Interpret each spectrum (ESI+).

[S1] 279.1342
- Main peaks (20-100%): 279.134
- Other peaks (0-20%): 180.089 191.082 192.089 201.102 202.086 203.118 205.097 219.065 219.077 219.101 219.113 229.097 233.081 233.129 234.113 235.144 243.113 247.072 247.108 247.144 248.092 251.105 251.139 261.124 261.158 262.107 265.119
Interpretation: Best ion formula, uncertain: C14H19N2O4+. (p = 0.90). It comes off at 5.1 min.
Fragment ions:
  191.082 C10H11N2O2+ (loss of C4H8O2)
  201.102 C12H13N2O+ (loss of C2H6O3)
  202.086 C12H12NO2+ (loss of C2H7NO2)
  203.118 C12H15N2O+ (loss of C2H4O3)
  205.097 C11H13N2O2+ (loss of C3H6O2)
  219.065 C12H11O4+ (loss of C2H8N2)
  219.077 C11H11N2O3+ (loss of C3H8O)
  219.101 C13H15O3+ (loss of CH4N2O)
  219.113 C12H15N2O2+ (loss of C2H4O2)
  229.097 C13H13N2O2+ (loss of CH6O2)
  233.081 C13H13O4+ (loss of CH6N2)
  233.129 C13H17N2O2+ (loss of CH2O2)
  234.113 C13H16NO3+ (loss of CH3NO)
  235.144 C13H19N2O2+ (loss of CO2)
  243.113 C14H15N2O2+ (loss of 2 H2O)
  247.108 C13H15N2O3+ (loss of CH4O)
  248.092 C13H14NO4+ (loss of CH5N)
  251.139 C13H19N2O3+ (loss of CO)
  261.124 C14H17N2O3+ (loss of H2O)
  262.107 C14H16NO4+ (loss of NH3)
  265.119 C13H17N2O4+ (loss of CH2)
  279.134 precursor

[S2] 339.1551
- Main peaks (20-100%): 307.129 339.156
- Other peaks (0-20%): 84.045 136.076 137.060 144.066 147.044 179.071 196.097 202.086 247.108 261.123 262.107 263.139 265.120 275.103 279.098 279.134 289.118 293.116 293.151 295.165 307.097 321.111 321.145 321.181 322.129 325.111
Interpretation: Likely formula C16H22N2O6 ([M+H]+, ion C16H23N2O6+). (p = 0.81). It comes off at 5.2 min.
Fragment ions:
  84.045 C4H6NO+
  136.076 C8H10NO+
  137.060 C8H9O2+
  144.066 C6H10NO3+
  147.044 C9H7O2+
  179.071 C10H11O3+
  196.097 C10H14NO3+
  202.086 C12H12NO2+
  247.108 C13H15N2O3+ (loss of C3H8O3)
  261.123 C14H17N2O3+ (loss of C2H6O3)
  262.107 C14H16NO4+ (loss of C2H7NO2)
  263.139 C14H19N2O3+ (loss of C2H4O3)
  265.120 C13H17N2O4+ (loss of C3H6O2)
  275.103 C14H15N2O4+ (loss of C2H8O2)
  279.098 C13H15N2O5+ (loss of C3H8O)
  279.134 C14H19N2O4+ (loss of C2H4O2)
  289.118 C15H17N2O4+ (loss of CH6O2)
  293.151 C15H21N2O4+ (loss of CH2O2)
  295.165 C15H23N2O4+ (loss of CO2)
  307.129 C15H19N2O5+ (loss of CH4O)
  321.145 C16H21N2O5+ (loss of H2O)
  322.129 C16H20NO6+ (loss of NH3)
  339.156 precursor

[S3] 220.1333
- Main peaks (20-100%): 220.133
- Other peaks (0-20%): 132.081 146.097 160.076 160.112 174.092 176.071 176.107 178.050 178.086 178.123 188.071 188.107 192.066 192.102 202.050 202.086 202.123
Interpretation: Composition C13H18NO2+; not identified further. (p = 0.98). It comes off at 5.3 min.
Fragment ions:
  132.081 C9H10N+ (loss of C4H8O2)
  146.097 C10H12N+ (loss of C3H6O2)
  160.076 C10H10NO+ (loss of C3H8O)
  160.112 C11H14N+ (loss of C2H4O2)
  174.092 C11H12NO+ (loss of C2H6O)
  176.071 C10H10NO2+ (loss of C3H8)
  176.107 C11H14NO+ (loss of C2H4O)
  178.086 C10H12NO2+ (loss of C3H6)
  178.123 C11H16NO+ (loss of C2H2O)
  188.107 C12H14NO+ (loss of CH4O)
  192.102 C11H14NO2+ (loss of C2H4)
  202.123 C13H16NO+ (loss of H2O)
  220.133 precursor

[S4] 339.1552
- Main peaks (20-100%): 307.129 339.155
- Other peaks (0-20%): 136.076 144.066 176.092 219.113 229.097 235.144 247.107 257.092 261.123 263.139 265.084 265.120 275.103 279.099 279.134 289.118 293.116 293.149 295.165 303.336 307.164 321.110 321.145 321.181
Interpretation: Composition C16H23N2O6+; not identified further. (p = 0.99). It comes off at 5.1 min.
Fragment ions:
  136.076 C8H10NO+
  176.092 C7H14NO4+
  257.092 C14H13N2O3+ (loss of C2H10O3)
  261.123 C14H17N2O3+ (loss of C2H6O3)
  275.103 C14H15N2O4+ (loss of C2H8O2)
  279.134 C14H19N2O4+ (loss of C2H4O2)
  289.118 C15H17N2O4+ (loss of CH6O2)
  307.129 C15H19N2O5+ (loss of CH4O)
  321.145 C16H21N2O5+ (loss of H2O)
  339.155 precursor

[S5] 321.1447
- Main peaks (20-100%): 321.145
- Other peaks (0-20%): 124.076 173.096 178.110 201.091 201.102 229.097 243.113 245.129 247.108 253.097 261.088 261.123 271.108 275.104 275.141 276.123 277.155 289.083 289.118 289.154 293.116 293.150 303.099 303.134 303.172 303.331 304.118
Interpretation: Composition C16H21N2O5+; not identified further. (p = 1.00). It comes off at 5.2 min.
Fragment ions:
  124.076 C7H10NO+
  178.110 C10H14N2O+•
  201.102 C12H13N2O+
  229.097 C13H13N2O2+ (loss of C3H8O3)
  243.113 C14H15N2O2+ (loss of C2H6O3)
  245.129 C14H17N2O2+ (loss of C2H4O3)
  247.108 C13H15N2O3+ (loss of C3H6O2)
  253.097 C15H13N2O2+ (loss of CH8O3)
  261.088 C13H13N2O4+ (loss of C3H8O)
  261.123 C14H17N2O3+ (loss of C2H4O2)
  271.108 C15H15N2O3+ (loss of CH6O2)
  275.104 C14H15N2O4+ (loss of C2H6O)
  275.141 C15H19N2O3+ (loss of CH2O2)
  276.123 C15H18NO4+ (loss of CH3NO)
  277.155 C15H21N2O3+ (loss of CO2)
  289.118 C15H17N2O4+ (loss of CH4O)
  293.150 C15H21N2O4+ (loss of CO)
  303.134 C16H19N2O4+ (loss of H2O)
  304.118 C16H18NO5+ (loss of NH3)
  321.145 precursor

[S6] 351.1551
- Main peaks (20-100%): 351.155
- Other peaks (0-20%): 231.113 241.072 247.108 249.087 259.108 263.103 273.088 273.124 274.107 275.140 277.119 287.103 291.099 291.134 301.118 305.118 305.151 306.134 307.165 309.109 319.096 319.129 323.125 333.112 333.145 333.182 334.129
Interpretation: Best ion formula, uncertain: C17H23N2O6+. (p = 0.75). It comes off at 5.2 min.
Fragment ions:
  231.113 C13H15N2O2+
  241.072 C11H13O6+
  247.108 C13H15N2O3+
  249.087 C12H13N2O4+
  259.108 C14H15N2O3+ (loss of C3H8O3)
  263.103 C13H15N2O4+ (loss of C4H8O2)
  273.088 C14H13N2O4+ (loss of C3H10O2)
  273.124 C15H17N2O3+ (loss of C2H6O3)
  274.107 C15H16NO4+ (loss of C2H7NO2)
  275.140 C15H19N2O3+ (loss of C2H4O3)
  277.119 C14H17N2O4+ (loss of C3H6O2)
  287.103 C15H15N2O4+ (loss of C2H8O2)
  291.099 C14H15N2O5+ (loss of C3H8O)
  291.134 C15H19N2O4+ (loss of C2H4O2)
  301.118 C16H17N2O4+ (loss of CH6O2)
  305.151 C16H21N2O4+ (loss of CH2O2)
  306.134 C16H20NO5+ (loss of CH3NO)
  307.165 C16H23N2O4+ (loss of CO2)
  309.109 C14H17N2O6+ (loss of C3H6)
  319.129 C16H19N2O5+ (loss of CH4O)
  323.125 C15H19N2O6+ (loss of C2H4)
  333.145 C17H21N2O5+ (loss of H2O)
  334.129 C17H20NO6+ (loss of NH3)
  351.155 precursor

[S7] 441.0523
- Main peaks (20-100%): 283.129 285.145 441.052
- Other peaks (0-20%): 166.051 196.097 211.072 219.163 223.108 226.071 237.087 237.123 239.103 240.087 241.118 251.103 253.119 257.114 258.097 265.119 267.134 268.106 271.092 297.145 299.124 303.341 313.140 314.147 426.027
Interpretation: No confident match or formula. It comes off at 5.2 min.

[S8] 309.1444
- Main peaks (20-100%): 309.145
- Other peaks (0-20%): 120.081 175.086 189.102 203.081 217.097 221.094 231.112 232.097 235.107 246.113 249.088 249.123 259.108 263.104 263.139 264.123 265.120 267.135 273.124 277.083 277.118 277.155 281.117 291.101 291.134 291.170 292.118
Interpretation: Likely formula C15H20N2O5 ([M+H]+, ion C15H21N2O5+). (p = 0.83). It comes off at 5.3 min.
Fragment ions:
  120.081 C8H10N+
  175.086 C10H11N2O+
  189.102 C11H13N2O+
  203.081 C11H11N2O2+
  217.097 C12H13N2O2+ (loss of C3H8O3)
  232.097 C13H14NO3+ (loss of C2H7NO2)
  235.107 C12H15N2O3+ (loss of C3H6O2)
  246.113 C14H16NO3+ (loss of CH5NO2)
  249.088 C12H13N2O4+ (loss of C3H8O)
  249.123 C13H17N2O3+ (loss of C2H4O2)
  259.108 C14H15N2O3+ (loss of CH6O2)
  263.139 C14H19N2O3+ (loss of CH2O2)
  264.123 C14H18NO4+ (loss of CH3NO)
  267.135 C13H19N2O4+ (loss of C2H2O)
  273.124 C15H17N2O3+ (loss of 2 H2O)
  277.118 C14H17N2O4+ (loss of CH4O)
  291.134 C15H19N2O4+ (loss of H2O)
  292.118 C15H18NO5+ (loss of NH3)
  309.145 precursor

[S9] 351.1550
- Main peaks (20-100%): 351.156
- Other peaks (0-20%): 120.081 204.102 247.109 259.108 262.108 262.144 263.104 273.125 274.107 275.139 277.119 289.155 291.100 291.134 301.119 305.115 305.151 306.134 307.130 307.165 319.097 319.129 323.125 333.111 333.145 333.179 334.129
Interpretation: Composition C17H23N2O6+; not identified further. (p = 0.97). It comes off at 5.1 min.
Fragment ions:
  120.081 C8H10N+
  204.102 C12H14NO2+
  247.109 C13H15N2O3+
  259.108 C14H15N2O3+ (loss of C3H8O3)
  262.108 C14H16NO4+ (loss of C3H7NO2)
  262.144 C15H20NO3+ (loss of C2H3NO3)
  263.104 C13H15N2O4+ (loss of C4H8O2)
  273.125 C15H17N2O3+ (loss of C2H6O3)
  274.107 C15H16NO4+ (loss of C2H7NO2)
  275.139 C15H19N2O3+ (loss of C2H4O3)
  277.119 C14H17N2O4+ (loss of C3H6O2)
  289.155 C16H21N2O3+ (loss of CH2O3)
  291.134 C15H19N2O4+ (loss of C2H4O2)
  301.119 C16H17N2O4+ (loss of CH6O2)
  305.151 C16H21N2O4+ (loss of CH2O2)
  306.134 C16H20NO5+ (loss of CH3NO)
  307.130 C15H19N2O5+ (loss of C2H4O)
  307.165 C16H23N2O4+ (loss of CO2)
  319.129 C16H19N2O5+ (loss of CH4O)
  323.125 C15H19N2O6+ (loss of C2H4)
  333.145 C17H21N2O5+ (loss of H2O)
  334.129 C17H20NO6+ (loss of NH3)
  351.156 precursor

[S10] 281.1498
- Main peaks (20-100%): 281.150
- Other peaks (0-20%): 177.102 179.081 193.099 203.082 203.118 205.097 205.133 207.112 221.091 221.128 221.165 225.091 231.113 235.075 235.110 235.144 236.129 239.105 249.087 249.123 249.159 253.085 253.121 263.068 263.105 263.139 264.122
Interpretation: Composition C14H21N2O4+; not identified further. (p = 0.93). It comes off at 5.1 min.
Fragment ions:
  177.102 C10H13N2O+
  179.081 C9H11N2O2+
  203.082 C11H11N2O2+ (loss of C3H10O2)
  203.118 C12H15N2O+ (loss of C2H6O3)
  205.097 C11H13N2O2+ (loss of C3H8O2)
  205.133 C12H17N2O+ (loss of C2H4O3)
  221.128 C12H17N2O2+ (loss of C2H4O2)
  231.113 C13H15N2O2+ (loss of CH6O2)
  235.144 C13H19N2O2+ (loss of CH2O2)
  236.129 C13H18NO3+ (loss of CH3NO)
  249.123 C13H17N2O3+ (loss of CH4O)
  263.139 C14H19N2O3+ (loss of H2O)
  264.122 C14H18NO4+ (loss of NH3)
  281.150 precursor

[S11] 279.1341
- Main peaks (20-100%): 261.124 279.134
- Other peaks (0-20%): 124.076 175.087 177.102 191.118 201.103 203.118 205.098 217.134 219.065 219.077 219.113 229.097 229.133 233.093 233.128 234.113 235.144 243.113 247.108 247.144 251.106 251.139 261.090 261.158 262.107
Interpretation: Best ion formula, uncertain: C14H19N2O4+. (p = 0.90). It comes off at 5.3 min.
Fragment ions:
  175.087 C10H11N2O+
  205.098 C11H13N2O2+ (loss of C3H6O2)
  219.113 C12H15N2O2+ (loss of C2H4O2)
  229.097 C13H13N2O2+ (loss of CH6O2)
  233.128 C13H17N2O2+ (loss of CH2O2)
  247.108 C13H15N2O3+ (loss of CH4O)
  251.139 C13H19N2O3+ (loss of CO)
  261.124 C14H17N2O3+ (loss of H2O)
  279.134 precursor

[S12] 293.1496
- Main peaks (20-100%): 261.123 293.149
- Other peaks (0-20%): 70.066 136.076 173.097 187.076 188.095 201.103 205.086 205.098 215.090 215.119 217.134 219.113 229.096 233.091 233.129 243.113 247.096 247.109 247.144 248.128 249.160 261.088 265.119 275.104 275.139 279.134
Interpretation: Composition C15H21N2O4+; not identified further. (p = 0.97). It comes off at 5.2 min.
Fragment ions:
  201.103 C12H13N2O+ (loss of C3H8O3)
  219.113 C12H15N2O2+ (loss of C3H6O2)
  233.129 C13H17N2O2+ (loss of C2H4O2)
  243.113 C14H15N2O2+ (loss of CH6O2)
  247.109 C13H15N2O3+ (loss of C2H6O)
  247.144 C14H19N2O2+ (loss of CH2O2)
  248.128 C14H18NO3+ (loss of CH3NO)
  249.160 C14H21N2O2+ (loss of CO2)
  261.123 C14H17N2O3+ (loss of CH4O)
  265.119 C13H17N2O4+ (loss of C2H4)
  275.139 C15H19N2O3+ (loss of H2O)
  279.134 C14H19N2O4+ (loss of CH2)
  293.149 precursor

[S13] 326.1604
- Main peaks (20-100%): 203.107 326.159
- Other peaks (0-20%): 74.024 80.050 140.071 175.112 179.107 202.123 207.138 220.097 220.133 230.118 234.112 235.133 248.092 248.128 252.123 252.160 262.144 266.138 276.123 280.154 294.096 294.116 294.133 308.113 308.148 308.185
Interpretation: Likely formula C16H23NO6 ([M+H]+, ion C16H24NO6+). Likely class: Carboxylic acids and derivatives. (p = 0.92). It comes off at 5.2 min.
Fragment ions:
  74.024 C2H4NO2+
  80.050 C5H6N+
  140.071 C7H10NO2+
  175.112 C12H15O+
  179.107 C11H15O2+
  202.123 C13H16NO+
  203.107 C13H15O2+
  207.138 C13H19O2+
  220.097 C12H14NO3+
  220.133 C13H18NO2+
  230.118 C14H16NO2+ (loss of C2H8O4)
  234.112 C13H16NO3+ (loss of C3H8O3)
  235.133 C14H19O3+ (loss of C2H5NO3)
  248.092 C13H14NO4+ (loss of C3H10O2)
  248.128 C14H18NO3+ (loss of C2H6O3)
  252.123 C13H18NO4+ (loss of C3H6O2)
  252.160 C14H22NO3+ (loss of C2H2O3)
  262.144 C15H20NO3+ (loss of CH2O2 + H2O)
  276.123 C15H18NO4+ (loss of CH6O2)
  280.154 C15H22NO4+ (loss of CH2O2)
  294.133 C15H20NO5+ (loss of CH4O)
  326.159 precursor

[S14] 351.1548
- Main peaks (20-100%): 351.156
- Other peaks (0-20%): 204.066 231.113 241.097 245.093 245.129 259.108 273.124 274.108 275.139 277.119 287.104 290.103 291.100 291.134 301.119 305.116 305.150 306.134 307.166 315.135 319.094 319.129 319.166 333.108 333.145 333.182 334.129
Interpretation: Best ion formula, uncertain: C17H23N2O6+. (p = 0.75). It comes off at 5.4 min.
Fragment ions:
  204.066 C11H10NO3+
  231.113 C13H15N2O2+
  241.097 C14H13N2O2+
  245.093 C13H13N2O3+
  245.129 C14H17N2O2+
  259.108 C14H15N2O3+ (loss of C3H8O3)
  273.124 C15H17N2O3+ (loss of C2H6O3)
  274.108 C15H16NO4+ (loss of C2H7NO2)
  275.139 C15H19N2O3+ (loss of C2H4O3)
  277.119 C14H17N2O4+ (loss of C3H6O2)
  287.104 C15H15N2O4+ (loss of C2H8O2)
  290.103 C15H16NO5+ (loss of C2H7NO)
  291.134 C15H19N2O4+ (loss of C2H4O2)
  301.119 C16H17N2O4+ (loss of CH6O2)
  305.150 C16H21N2O4+ (loss of CH2O2)
  306.134 C16H20NO5+ (loss of CH3NO)
  307.166 C16H23N2O4+ (loss of CO2)
  315.135 C17H19N2O4+ (loss of 2 H2O)
  319.129 C16H19N2O5+ (loss of CH4O)
  333.145 C17H21N2O5+ (loss of H2O)
  334.129 C17H20NO6+ (loss of NH3)
  351.156 precursor

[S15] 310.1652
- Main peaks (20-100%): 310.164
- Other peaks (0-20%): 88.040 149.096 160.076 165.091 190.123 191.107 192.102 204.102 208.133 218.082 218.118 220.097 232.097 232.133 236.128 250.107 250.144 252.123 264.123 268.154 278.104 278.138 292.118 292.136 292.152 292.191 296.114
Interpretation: Composition C16H24NO5+; not identified further. (p = 1.00). It comes off at 5.2 min.
Fragment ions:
  88.040 C3H6NO2+
  149.096 C10H13O+
  160.076 C10H10NO+
  165.091 C10H13O2+
  190.123 C12H16NO+
  191.107 C12H15O2+
  192.102 C11H14NO2+
  204.102 C12H14NO2+
  208.133 C12H18NO2+
  218.118 C13H16NO2+ (loss of C3H8O3)
  220.097 C12H14NO3+ (loss of C4H10O2)
  232.097 C13H14NO3+ (loss of C3H10O2)
  232.133 C14H18NO2+ (loss of C2H6O3)
  236.128 C13H18NO3+ (loss of C3H6O2)
  250.107 C13H16NO4+ (loss of C3H8O)
  250.144 C14H20NO3+ (loss of C2H4O2)
  252.123 C13H18NO4+ (loss of C3H6O)
  264.123 C14H18NO4+ (loss of C2H6O)
  268.154 C14H22NO4+ (loss of C2H2O)
  278.138 C15H20NO4+ (loss of CH4O)
  310.164 precursor

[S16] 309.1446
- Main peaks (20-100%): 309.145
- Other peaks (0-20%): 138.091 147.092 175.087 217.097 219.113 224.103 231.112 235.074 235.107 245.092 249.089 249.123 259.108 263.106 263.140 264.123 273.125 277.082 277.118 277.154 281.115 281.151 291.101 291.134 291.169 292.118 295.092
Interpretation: Composition C15H21N2O5+; not identified further. (p = 0.99). It comes off at 5.2 min.
Fragment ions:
  138.091 C8H12NO+
  147.092 C9H11N2+
  175.087 C10H11N2O+
  217.097 C12H13N2O2+ (loss of C3H8O3)
  219.113 C12H15N2O2+ (loss of C3H6O3)
  231.112 C13H15N2O2+ (loss of C2H6O3)
  235.107 C12H15N2O3+ (loss of C3H6O2)
  245.092 C13H13N2O3+ (loss of C2H8O2)
  249.123 C13H17N2O3+ (loss of C2H4O2)
  259.108 C14H15N2O3+ (loss of CH6O2)
  263.140 C14H19N2O3+ (loss of CH2O2)
  264.123 C14H18NO4+ (loss of CH3NO)
  273.125 C15H17N2O3+ (loss of 2 H2O)
  277.118 C14H17N2O4+ (loss of CH4O)
  281.151 C14H21N2O4+ (loss of CO)
  291.134 C15H19N2O4+ (loss of H2O)
  292.118 C15H18NO5+ (loss of NH3)
  309.145 precursor

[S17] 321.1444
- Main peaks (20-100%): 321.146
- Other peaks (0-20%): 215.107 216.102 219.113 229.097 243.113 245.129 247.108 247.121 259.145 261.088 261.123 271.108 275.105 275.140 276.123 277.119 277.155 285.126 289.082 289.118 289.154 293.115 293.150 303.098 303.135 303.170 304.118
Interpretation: Composition C16H21N2O5+; not identified further. (p = 0.99). It comes off at 5.1 min.
Fragment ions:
  215.107 C14H15O2+
  216.102 C13H14NO2+
  219.113 C12H15N2O2+
  229.097 C13H13N2O2+ (loss of C3H8O3)
  243.113 C14H15N2O2+ (loss of C2H6O3)
  245.129 C14H17N2O2+ (loss of C2H4O3)
  247.108 C13H15N2O3+ (loss of C3H6O2)
  247.121 C14H17NO3+•
  259.145 C15H19N2O2+ (loss of CH2O3)
  261.088 C13H13N2O4+ (loss of C3H8O)
  261.123 C14H17N2O3+ (loss of C2H4O2)
  271.108 C15H15N2O3+ (loss of CH6O2)
  275.140 C15H19N2O3+ (loss of CH2O2)
  276.123 C15H18NO4+ (loss of CH3NO)
  277.119 C14H17N2O4+ (loss of C2H4O)
  277.155 C15H21N2O3+ (loss of CO2)
  289.118 C15H17N2O4+ (loss of CH4O)
  293.115 C14H17N2O5+ (loss of C2H4)
  293.150 C15H21N2O4+ (loss of CO)
  303.135 C16H19N2O4+ (loss of H2O)
  304.118 C16H18NO5+ (loss of NH3)
  321.146 precursor

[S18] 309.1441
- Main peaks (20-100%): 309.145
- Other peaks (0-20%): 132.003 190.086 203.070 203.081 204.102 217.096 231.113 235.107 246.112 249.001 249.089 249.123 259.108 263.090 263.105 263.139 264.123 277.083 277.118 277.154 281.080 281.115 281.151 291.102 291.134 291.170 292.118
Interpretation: Composition C15H21N2O5+; not identified further. (p = 0.99). It comes off at 5.4 min.
Fragment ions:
  190.086 C11H12NO2+
  203.070 C12H11O3+
  203.081 C11H11N2O2+
  204.102 C12H14NO2+
  231.113 C13H15N2O2+ (loss of C2H6O3)
  235.107 C12H15N2O3+ (loss of C3H6O2)
  246.112 C14H16NO3+ (loss of CH5NO2)
  249.123 C13H17N2O3+ (loss of C2H4O2)
  259.108 C14H15N2O3+ (loss of CH6O2)
  263.139 C14H19N2O3+ (loss of CH2O2)
  264.123 C14H18NO4+ (loss of CH3NO)
  277.118 C14H17N2O4+ (loss of CH4O)
  281.151 C14H21N2O4+ (loss of CO)
  291.134 C15H19N2O4+ (loss of H2O)
  292.118 C15H18NO5+ (loss of NH3)
  309.145 precursor

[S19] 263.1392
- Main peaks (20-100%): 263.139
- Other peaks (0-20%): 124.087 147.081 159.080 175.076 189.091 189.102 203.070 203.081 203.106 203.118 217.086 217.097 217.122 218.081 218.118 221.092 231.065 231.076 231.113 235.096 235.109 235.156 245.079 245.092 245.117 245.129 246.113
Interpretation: Composition C14H19N2O3+; not identified further. (p = 0.99). It comes off at 5.3 min.
Fragment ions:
  147.081 C10H11O+
  159.080 C11H11O+
  175.076 C11H11O2+ (loss of C3H8N2O)
  189.091 C12H13O2+ (loss of C2H6N2O)
  189.102 C11H13N2O+ (loss of C3H6O2)
  203.070 C12H11O3+ (loss of C2H8N2)
  203.081 C11H11N2O2+ (loss of C3H8O)
  203.106 C13H15O2+ (loss of CH4N2O)
  203.118 C12H15N2O+ (loss of C2H4O2)
  217.086 C13H13O3+ (loss of CH6N2)
  217.097 C12H13N2O2+ (loss of C2H6O)
  218.081 C12H12NO3+ (loss of C2H7N)
  218.118 C13H16NO2+ (loss of CH3NO)
  221.092 C11H13N2O3+ (loss of C3H6)
  231.113 C13H15N2O2+ (loss of CH4O)
  235.109 C12H15N2O3+ (loss of C2H4)
  245.129 C14H17N2O2+ (loss of H2O)
  246.113 C14H16NO3+ (loss of NH3)
  263.139 precursor

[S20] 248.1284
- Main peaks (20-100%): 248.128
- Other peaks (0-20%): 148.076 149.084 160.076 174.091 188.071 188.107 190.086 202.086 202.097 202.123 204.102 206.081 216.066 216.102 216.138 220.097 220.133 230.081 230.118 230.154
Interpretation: Composition C14H18NO3+; not identified further. (p = 0.99). It comes off at 5.2 min.
Fragment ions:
  148.076 C9H10NO+
  149.084 C9H11NO+•
  160.076 C10H10NO+ (loss of C4H8O2)
  174.091 C11H12NO+ (loss of C3H6O2)
  188.071 C11H10NO2+ (loss of C3H8O)
  188.107 C12H14NO+ (loss of C2H4O2)
  190.086 C11H12NO2+ (loss of C3H6O)
  202.086 C12H12NO2+ (loss of C2H6O)
  202.123 C13H16NO+ (loss of CH2O2)
  204.102 C12H14NO2+ (loss of C2H4O)
  206.081 C11H12NO3+ (loss of C3H6)
  216.102 C13H14NO2+ (loss of CH4O)
  220.097 C12H14NO3+ (loss of C2H4)
  220.133 C13H18NO2+ (loss of CO)
  230.118 C14H16NO2+ (loss of H2O)
  248.128 precursor

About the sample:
Listed for the study as a whole: Synechococcus, environmental samples
Instrument: Orbitrap QExactive HF
Preparation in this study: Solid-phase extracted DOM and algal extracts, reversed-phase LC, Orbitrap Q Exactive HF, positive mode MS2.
Study design: Interlaboratory comparison of LC-MS/MS analysis of marine dissolved organic matter and algal extracts. Samples include algal extract, a marine DOM mixture, and their mixtures at different ratios, with blanks and QC.
Material: mixture of algal extract and marine DOM
Project: DOM Interlab-LCMS 2021 - lab15
